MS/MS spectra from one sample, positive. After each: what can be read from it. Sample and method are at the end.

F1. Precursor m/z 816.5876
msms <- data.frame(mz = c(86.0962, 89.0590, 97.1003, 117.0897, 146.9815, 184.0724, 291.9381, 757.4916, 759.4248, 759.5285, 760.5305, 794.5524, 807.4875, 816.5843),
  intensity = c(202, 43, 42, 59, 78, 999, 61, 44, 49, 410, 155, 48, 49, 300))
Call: Composition C46H84NNaO7P+; not identified further. Class: Glycerophospholipids. This ion alone may not settle the call. Estimated probability 0.97. tR 884 s.
Peak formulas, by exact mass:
  86.0962 = C5H12N+
  97.1003 = C7H13+
  146.9815 = C2H5NaO4P+
  759.5285 = C43H77NaO7P+ (loss of C3H7N)
  816.5843 = C46H84NNaO7P+ (precursor)

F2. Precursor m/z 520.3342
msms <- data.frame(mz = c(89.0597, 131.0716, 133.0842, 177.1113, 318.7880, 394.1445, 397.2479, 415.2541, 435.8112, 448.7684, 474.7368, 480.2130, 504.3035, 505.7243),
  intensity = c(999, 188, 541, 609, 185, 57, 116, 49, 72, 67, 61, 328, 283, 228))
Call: Composition C22H50NO12+; not identified further. Estimated probability 0.90. tR 920 s.
Peak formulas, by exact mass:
  89.0597 = C4H9O2+
  177.1113 = C8H17O4+
  415.2541 = C18H39O10+ (loss of C4H11NO2)
  504.3035 = C21H46NO12+ (loss of CH4)

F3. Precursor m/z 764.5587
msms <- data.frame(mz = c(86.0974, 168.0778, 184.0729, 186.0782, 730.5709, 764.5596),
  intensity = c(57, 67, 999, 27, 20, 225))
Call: [M+H]+ of PC O-36:6, C44H78NO7P (rule-based lipid annotation). tR 864 s.
Peak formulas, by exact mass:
  86.0974 = C5H12N+
  168.0778 = C5H15NO3P+
  764.5596 = C44H79NO7P+ (precursor)

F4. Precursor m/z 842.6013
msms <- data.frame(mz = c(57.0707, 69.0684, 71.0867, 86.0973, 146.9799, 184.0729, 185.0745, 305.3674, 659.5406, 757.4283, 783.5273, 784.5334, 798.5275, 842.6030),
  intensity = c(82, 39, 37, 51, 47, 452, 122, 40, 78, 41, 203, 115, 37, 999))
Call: Composition C45H90KNO8P+; not identified further. This ion alone may not settle the call. Estimated probability 0.94. tR 881 s.
Peak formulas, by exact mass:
  57.0707 = C4H9+
  86.0973 = C5H12N+
  783.5273 = C42H81KO8P+ (loss of C3H9N)
  842.6030 = C45H90KNO8P+ (precursor)

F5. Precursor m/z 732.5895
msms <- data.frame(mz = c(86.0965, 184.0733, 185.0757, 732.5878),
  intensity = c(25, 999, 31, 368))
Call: C41H83NO7P+; most likely C41H82NO7P as [M+H]+. No structure assigned. Estimated probability 0.99. tR 863 s.

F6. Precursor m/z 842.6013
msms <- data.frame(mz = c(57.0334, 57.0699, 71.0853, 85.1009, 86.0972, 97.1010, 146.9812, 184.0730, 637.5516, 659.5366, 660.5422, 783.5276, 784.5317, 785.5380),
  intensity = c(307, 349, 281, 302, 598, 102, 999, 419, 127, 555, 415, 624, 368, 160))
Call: C48H86NNaO7P+; most likely C48H86NO7P as [M+Na]+. No structure assigned. Class: Glycerophospholipids. Estimated probability 0.93. tR 847 s.
Peak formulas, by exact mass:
  57.0334 = C3H5O+
  57.0699 = C4H9+
  71.0853 = C5H11+
  85.1009 = C6H13+
  86.0972 = C5H12N+
  97.1010 = C7H13+
  146.9812 = C2H5NaO4P+
  660.5422 = C39H76NNaO3P+ (loss of C9H10O4)
  783.5276 = C45H77NaO7P+ (loss of C3H9N)

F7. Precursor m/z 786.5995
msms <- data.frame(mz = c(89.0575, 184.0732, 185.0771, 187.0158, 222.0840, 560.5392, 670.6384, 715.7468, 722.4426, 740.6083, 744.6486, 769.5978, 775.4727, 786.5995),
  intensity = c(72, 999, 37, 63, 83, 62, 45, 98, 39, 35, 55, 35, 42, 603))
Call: PC 36:2, C44H84NO8P, [M+H]+; phosphatidylcholine by its class-specific fragments. tR 900 s.
Peak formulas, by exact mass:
  187.0158 = C7H8O4P+
  560.5392 = C37H70NO2+
  786.5995 = C44H85NO8P+ (precursor)

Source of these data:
Organism or sample type: Tunicata
Acquired on: 6545 Q-TOF LC/MS
Study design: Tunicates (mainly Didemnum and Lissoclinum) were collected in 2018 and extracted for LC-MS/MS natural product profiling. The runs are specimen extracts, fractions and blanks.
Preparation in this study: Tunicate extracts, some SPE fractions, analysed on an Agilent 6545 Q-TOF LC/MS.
Material: tunicate
Method: Agilent 6545 Q-TOF LC/MS
Project: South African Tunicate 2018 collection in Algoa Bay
